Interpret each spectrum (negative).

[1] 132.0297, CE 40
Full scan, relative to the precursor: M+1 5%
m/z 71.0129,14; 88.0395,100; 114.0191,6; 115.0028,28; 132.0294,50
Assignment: Composition C4H6NO4-; not identified further. Class: Carboxylic acids and derivatives. It comes off at 75 s.
Peak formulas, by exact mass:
  132.0294 = precursor
  115.0028 = C4H3O4-
  114.0191 = C4H4NO3-
  88.0395 = C3H6NO2-
  71.0129 = C3H3O2-

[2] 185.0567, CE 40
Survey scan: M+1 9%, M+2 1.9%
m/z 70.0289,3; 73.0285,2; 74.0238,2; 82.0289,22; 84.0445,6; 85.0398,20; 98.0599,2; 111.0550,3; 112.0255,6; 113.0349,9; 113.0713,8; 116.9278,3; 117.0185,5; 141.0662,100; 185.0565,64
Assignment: Likely formula C7H10N2O4 ([M-H]-, ion C7H9N2O4-). Class: Carboxylic acids and derivatives. It comes off at 75 s.
Peak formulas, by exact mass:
  185.0565 = precursor
  141.0662 = C6H9N2O2-
  117.0185 = C4H5O4-
  113.0713 = C5H9N2O-
  113.0349 = C4H5N2O2-
  85.0398 = C3H5N2O-
  84.0445 = C4H6NO-
  82.0289 = C4H4NO-
Possible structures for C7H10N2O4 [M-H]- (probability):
  0.19 Pyroglutamylglycine, O=C(O)CNC(=O)C1CCC(O)=N1
  0.05 O=C(O)CCC1NC(=O)CNC1=O
  0.76 other

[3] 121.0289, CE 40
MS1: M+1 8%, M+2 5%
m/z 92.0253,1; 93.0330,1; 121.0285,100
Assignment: Likely formula C7H6O2 ([M-H]-, ion C7H5O2-). Class: Organooxygen compounds. It comes off at 75 s.
Peak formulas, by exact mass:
  121.0285 = precursor
  93.0330 = C6H5O-
Possible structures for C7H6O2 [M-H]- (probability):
  0.30 4-hydroxybenzaldehyde, O=Cc1ccc(O)cc1
  0.21 3-Hydroxybenzaldehyde, O=Cc1cccc(O)c1
  0.18 3-(hydroxymethylidene)cyclopenta-1,4-diene-1-carbaldehyde, O=CC1=CC(=CO)C=C1
  0.31 other

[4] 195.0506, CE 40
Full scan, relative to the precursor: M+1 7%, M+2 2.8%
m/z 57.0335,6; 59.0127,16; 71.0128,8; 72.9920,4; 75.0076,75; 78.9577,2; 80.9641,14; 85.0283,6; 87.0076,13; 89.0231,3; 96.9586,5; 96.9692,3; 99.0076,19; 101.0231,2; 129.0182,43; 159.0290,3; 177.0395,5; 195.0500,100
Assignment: Level 3: C6H12O7 | [M-H]- | Gluconic acid or isomer | O=C(O)C(O)C(O)C(O)C(O)CO. (Organooxygen compounds). It comes off at 77 s.
Peak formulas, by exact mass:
  195.0500 = precursor
  177.0395 = C6H9O6-
  159.0290 = C6H7O5-
  129.0182 = C5H5O4-
  99.0076 = C4H3O3-
  89.0231 = C3H5O3-
  87.0076 = C3H3O3-
  85.0283 = C4H5O2-
  75.0076 = C2H3O3-
  72.9920 = C2HO3-
  71.0128 = C3H3O2-
  59.0127 = C2H3O2-
  57.0335 = C3H5O-

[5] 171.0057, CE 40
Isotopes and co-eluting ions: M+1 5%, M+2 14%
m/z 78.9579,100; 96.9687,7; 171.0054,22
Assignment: Likely formula C3H9O6P ([M-H]-, ion C3H8O6P-). It comes off at 77 s.
Peak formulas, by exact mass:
  171.0054 = precursor
  96.9687 = H2O4P-
  78.9579 = O3P-
Possible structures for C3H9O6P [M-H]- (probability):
  0.30 Glycerol 3-phosphate, O=P(O)(O)OCC(O)CO
  0.23 Glycerol 2-phosphate, O=P(O)(O)OC(CO)CO
  0.47 other

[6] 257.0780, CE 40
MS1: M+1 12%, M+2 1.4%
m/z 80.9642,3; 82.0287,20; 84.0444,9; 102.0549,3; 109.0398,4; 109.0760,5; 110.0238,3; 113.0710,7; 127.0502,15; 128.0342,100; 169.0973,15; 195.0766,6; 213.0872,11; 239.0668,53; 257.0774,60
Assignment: Composition C10H13N2O6-; not identified further. It comes off at 78 s.
Peak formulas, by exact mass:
  257.0774 = precursor
  239.0668 = C10H11N2O5-
  213.0872 = C9H13N2O4-
  195.0766 = C9H11N2O3-
  169.0973 = C8H13N2O2-
  128.0342 = C5H6NO3-
  127.0502 = C5H7N2O2-
  113.0710 = C5H9N2O-
  109.0760 = C6H9N2-
  109.0398 = C5H5N2O-
  84.0444 = C4H6NO-
  82.0287 = C4H4NO-

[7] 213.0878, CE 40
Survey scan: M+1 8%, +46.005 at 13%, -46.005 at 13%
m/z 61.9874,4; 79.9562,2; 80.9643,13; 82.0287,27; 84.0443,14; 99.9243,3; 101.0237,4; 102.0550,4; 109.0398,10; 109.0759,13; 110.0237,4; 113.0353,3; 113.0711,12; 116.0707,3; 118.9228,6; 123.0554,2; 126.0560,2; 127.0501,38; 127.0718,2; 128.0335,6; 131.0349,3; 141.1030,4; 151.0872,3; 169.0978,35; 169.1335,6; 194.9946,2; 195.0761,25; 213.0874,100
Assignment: Composition C9H13N2O4-; not identified further. It comes off at 79 s.
Peak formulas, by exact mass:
  213.0874 = precursor
  195.0761 = C9H11N2O3-
  169.0978 = C8H13N2O2-
  151.0872 = C8H11N2O-
  141.1030 = C7H13N2O-
  131.0349 = C5H7O4-
  128.0335 = C5H6NO3-
  127.0501 = C5H7N2O2-
  126.0560 = C6H8NO2-
  123.0554 = C6H7N2O-
  116.0707 = C5H10NO2-
  113.0711 = C5H9N2O-
  113.0353 = C4H5N2O2-
  110.0237 = C5H4NO2-
  109.0759 = C6H9N2-
  109.0398 = C5H5N2O-
  102.0550 = C4H8NO2-
  101.0237 = C4H5O3-
  84.0443 = C4H6NO-
  82.0287 = C4H4NO-

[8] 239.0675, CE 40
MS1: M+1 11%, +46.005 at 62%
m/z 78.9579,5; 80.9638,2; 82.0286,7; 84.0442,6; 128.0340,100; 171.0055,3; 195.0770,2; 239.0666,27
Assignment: Composition C10H11N2O5-; not identified further. Possibly an in-source product of scan 6. It comes off at 79 s.
Peak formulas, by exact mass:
  239.0666 = precursor
  128.0340 = C5H6NO3-
  84.0442 = C4H6NO-
  82.0286 = C4H4NO-

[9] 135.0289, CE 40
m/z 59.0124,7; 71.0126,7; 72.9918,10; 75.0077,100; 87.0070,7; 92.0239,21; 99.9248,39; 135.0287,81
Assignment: Composition C4H7O5-; not identified further. It comes off at 80 s.
Peak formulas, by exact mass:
  135.0287 = precursor
  87.0070 = C3H3O3-
  75.0077 = C2H3O3-
  72.9918 = C2HO3-
  71.0126 = C3H3O2-
  59.0124 = C2H3O2-

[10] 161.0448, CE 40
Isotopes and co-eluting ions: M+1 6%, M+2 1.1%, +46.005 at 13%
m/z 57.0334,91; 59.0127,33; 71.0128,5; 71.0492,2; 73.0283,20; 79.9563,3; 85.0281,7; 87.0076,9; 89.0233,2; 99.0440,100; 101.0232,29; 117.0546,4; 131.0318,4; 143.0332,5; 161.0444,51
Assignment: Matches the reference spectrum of Meglutol. Formula C6H10O5, ion [M-H]-, structure CC(O)(CC(=O)O)CC(=O)O. Belongs to Lipids and lipid-like molecules > Fatty Acyls. It comes off at 81 s.
Peak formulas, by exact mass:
  161.0444 = precursor
  117.0546 = C5H9O3-
  101.0232 = C4H5O3-
  99.0440 = C5H7O2-
  73.0283 = C3H5O2-
  59.0127 = C2H3O2- acetate or sugar cross-ring ion
  57.0334 = C3H5O-

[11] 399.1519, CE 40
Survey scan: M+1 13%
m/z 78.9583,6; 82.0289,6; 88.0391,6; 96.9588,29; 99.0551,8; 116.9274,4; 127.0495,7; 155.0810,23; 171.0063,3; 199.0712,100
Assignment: Composition C16H23N4O8-; not identified further. Class: Carboxylic acids and derivatives. This ion alone may not settle the call. It comes off at 82 s.
Peak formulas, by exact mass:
  199.0712 = C8H11N2O4-
  155.0810 = C7H11N2O2-
  127.0495 = C5H7N2O2-
  99.0551 = C4H7N2O-
  88.0391 = C3H6NO2-
  82.0289 = C4H4NO-

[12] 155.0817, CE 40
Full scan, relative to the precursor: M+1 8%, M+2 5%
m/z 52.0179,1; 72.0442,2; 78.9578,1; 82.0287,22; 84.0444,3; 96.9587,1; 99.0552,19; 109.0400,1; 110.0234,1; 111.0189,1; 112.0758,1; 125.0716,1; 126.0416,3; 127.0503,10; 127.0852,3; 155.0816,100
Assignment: Composition C7H11N2O2-; not identified further. Class: Carboxylic acids and derivatives. Possibly formed in the source. It comes off at 84 s.
Peak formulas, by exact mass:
  155.0816 = precursor
  127.0852 = C6H11N2O-
  127.0503 = C5H7N2O2-
  125.0716 = C6H9N2O-
  112.0758 = C6H10NO-
  111.0189 = C4H3N2O2-
  110.0234 = C5H4NO2-
  109.0400 = C5H5N2O-
  99.0552 = C4H7N2O-
  84.0444 = C4H6NO-
  82.0287 = C4H4NO-
  72.0442 = C3H6NO-

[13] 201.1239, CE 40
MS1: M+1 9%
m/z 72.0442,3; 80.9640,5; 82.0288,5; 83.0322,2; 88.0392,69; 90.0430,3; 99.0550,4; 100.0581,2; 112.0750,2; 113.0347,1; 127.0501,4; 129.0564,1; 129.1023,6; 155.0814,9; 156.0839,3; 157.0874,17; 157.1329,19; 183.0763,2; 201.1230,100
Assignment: Likely formula C9H18N2O3 ([M-H]-, ion C9H17N2O3-). Class: Carboxylic acids and derivatives. It comes off at 84 s.
Peak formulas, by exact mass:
  201.1230 = precursor
  157.1329 = C8H17N2O-
  155.0814 = C7H11N2O2-
  129.1023 = C6H13N2O-
  127.0501 = C5H7N2O2-
  99.0550 = C4H7N2O-
  88.0392 = C3H6NO2-
  82.0288 = C4H4NO-

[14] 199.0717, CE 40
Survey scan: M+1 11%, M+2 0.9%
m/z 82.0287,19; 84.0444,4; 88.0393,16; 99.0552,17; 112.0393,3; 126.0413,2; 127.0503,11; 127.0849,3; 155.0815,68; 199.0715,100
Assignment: Composition C8H11N2O4-; not identified further. Class: Carboxylic acids and derivatives. It comes off at 85 s.
Peak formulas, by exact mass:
  199.0715 = precursor
  155.0815 = C7H11N2O2-
  127.0503 = C5H7N2O2-
  99.0552 = C4H7N2O-
  88.0393 = C3H6NO2-
  84.0444 = C4H6NO-
  82.0287 = C4H4NO-

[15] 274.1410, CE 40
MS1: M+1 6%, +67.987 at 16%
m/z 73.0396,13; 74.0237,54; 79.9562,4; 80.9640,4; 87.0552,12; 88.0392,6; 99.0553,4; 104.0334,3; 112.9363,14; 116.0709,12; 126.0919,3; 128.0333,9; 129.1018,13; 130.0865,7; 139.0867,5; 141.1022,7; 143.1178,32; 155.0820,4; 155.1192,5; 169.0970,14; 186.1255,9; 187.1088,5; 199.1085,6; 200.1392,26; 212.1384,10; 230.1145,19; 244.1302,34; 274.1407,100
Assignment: Likely formula C11H21N3O5 ([M-H]-, ion C11H20N3O5-). It comes off at 85 s.
Peak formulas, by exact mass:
  274.1407 = precursor
  212.1384 = C10H18N3O2-
  200.1392 = C9H18N3O2-
  199.1085 = C9H15N2O3-
  169.0970 = C8H13N2O2-
  155.0820 = C7H11N2O2-
  143.1178 = C7H15N2O-
  141.1022 = C7H13N2O-
  139.0867 = C7H11N2O-
  130.0865 = C6H12NO2-
  129.1018 = C6H13N2O-
  128.0333 = C5H6NO3-
  126.0919 = C7H12NO-
  116.0709 = C5H10NO2-
  104.0334 = C3H6NO3-
  99.0553 = C4H7N2O-
  88.0392 = C3H6NO2-
  87.0552 = C3H7N2O-
  74.0237 = C2H4NO2-
  73.0396 = C2H5N2O-
Possible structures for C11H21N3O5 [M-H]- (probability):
  0.06 Ser-Leu-Gly, CC(C)CC(NC(=O)C(N)CO)C(=O)NCC(=O)O
  0.05 Ser-Ile-Gly, CCC(C)C(NC(=O)C(N)CO)C(=O)NCC(=O)O
  0.89 other

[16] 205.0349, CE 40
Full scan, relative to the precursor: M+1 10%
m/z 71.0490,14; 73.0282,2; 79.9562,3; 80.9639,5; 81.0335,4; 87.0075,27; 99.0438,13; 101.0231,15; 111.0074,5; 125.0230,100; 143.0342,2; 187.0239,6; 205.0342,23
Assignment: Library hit: 2-methylcitrate; C7H10O7; [M-H]-; CC(C(=O)O)C(O)(CC(=O)O)C(=O)O. It comes off at 85 s.
Peak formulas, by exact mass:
  205.0342 = precursor
  125.0230 = C6H5O3-
  101.0231 = C4H5O3-
  99.0438 = C5H7O2-
  87.0075 = C3H3O3-
  81.0335 = C5H5O-
  73.0282 = C3H5O2-
  71.0490 = C4H7O-

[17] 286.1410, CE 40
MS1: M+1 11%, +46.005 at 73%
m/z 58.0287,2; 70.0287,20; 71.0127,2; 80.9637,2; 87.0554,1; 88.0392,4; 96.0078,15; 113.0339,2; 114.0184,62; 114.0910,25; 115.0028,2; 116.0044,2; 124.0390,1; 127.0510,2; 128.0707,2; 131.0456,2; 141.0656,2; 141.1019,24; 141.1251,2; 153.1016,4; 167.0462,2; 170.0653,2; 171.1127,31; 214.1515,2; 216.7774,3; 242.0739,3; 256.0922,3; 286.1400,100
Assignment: Composition C12H20N3O5-; not identified further. It comes off at 85 s.
Peak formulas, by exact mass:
  286.1400 = precursor
  256.0922 = C10H14N3O5-
  171.1127 = C8H15N2O2-
  153.1016 = C8H13N2O-
  141.1019 = C7H13N2O-
  114.0910 = C6H12NO-
  114.0184 = C4H4NO3-
  96.0078 = C4H2NO2-
  88.0392 = C3H6NO2-
  70.0287 = C3H4NO-

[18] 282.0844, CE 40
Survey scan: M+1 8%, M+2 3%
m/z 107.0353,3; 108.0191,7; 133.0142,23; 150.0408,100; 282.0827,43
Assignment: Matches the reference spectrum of Guanosine. Formula C10H13N5O5, ion [M-H]-, structure N=c1nc(O)c2ncn(C3OC(CO)C(O)C3O)c2[nH]1. Belongs to Purine nucleosides. It comes off at 85 s.
Peak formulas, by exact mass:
  282.0827 = precursor
  150.0408 = C5H4N5O-
  108.0191 = C4H2N3O-

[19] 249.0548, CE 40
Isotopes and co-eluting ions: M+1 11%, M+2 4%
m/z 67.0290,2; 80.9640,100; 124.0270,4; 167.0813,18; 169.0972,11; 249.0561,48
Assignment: Likely formula C8H14N2O5S ([M-H]-, ion C8H13N2O5S-). Class: Carboxylic acids and derivatives. It comes off at 86 s.
Peak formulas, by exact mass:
  169.0972 = C8H13N2O2-
  167.0813 = C8H11N2O2-
  80.9640 = HO3S-
Possible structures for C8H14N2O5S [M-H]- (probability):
  0.16 CC(C)C1NC(=O)C(CS(=O)(=O)O)NC1=O (in silico)
  0.84 other

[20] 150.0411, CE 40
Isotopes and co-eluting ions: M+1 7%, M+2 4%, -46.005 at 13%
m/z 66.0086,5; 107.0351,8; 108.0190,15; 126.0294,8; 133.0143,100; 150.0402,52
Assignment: Neutral formula C5H5N5O ([M-H]-); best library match guanine, SMILES Nc1nc(=O)c2[nH]cnc2[nH]1. (Organoheterocyclic compounds > Imidazopyrimidines) Co-elutes with scan 18, which gives this ion as a fragment: possibly formed in the source. It comes off at 86 s.
Peak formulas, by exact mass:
  150.0402 = precursor
  108.0190 = C4H2N3O-
  107.0351 = C4H3N4-
